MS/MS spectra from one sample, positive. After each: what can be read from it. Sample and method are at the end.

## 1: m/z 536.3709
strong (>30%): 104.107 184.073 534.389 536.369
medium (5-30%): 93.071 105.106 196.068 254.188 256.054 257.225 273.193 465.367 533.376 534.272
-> lysophosphatidylcholine; LPC 19:1; C27H54NO7P; [M+H]+. The chain is known only by its carbons and double bonds. It comes off at 8.6 min.

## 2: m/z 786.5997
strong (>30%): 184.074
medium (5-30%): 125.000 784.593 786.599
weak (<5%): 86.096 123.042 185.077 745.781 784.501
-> Main product ions: 184.074 C5H15NO4P+, 125.000 C2H6O4P+. PC 36:2, C44H84NO8P, [M+H]+; phosphatidylcholine by its class-specific fragments. It comes off at 8.6 min.

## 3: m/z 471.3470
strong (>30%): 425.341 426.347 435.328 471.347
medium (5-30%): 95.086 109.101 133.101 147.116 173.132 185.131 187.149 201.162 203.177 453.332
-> Main product ions: 425.341 C29H45O2+, 173.132 C13H17+, 147.116 C11H15+. Ion formula C30H47O4+; adduct and structure open. It comes off at 8.6 min.

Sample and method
Sample origin: Homo sapiens
MS platform: maXis 4G
Preparation in this study: Plasma extracted with the blood plasma SOP; analysed by untargeted LC-MS/MS on a maXis 4G QTOF.
Study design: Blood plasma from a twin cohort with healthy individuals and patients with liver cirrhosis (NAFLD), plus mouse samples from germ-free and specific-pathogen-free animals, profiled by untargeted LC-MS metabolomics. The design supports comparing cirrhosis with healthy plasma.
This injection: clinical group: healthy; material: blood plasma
Data set: Nobel twin study blood plasma
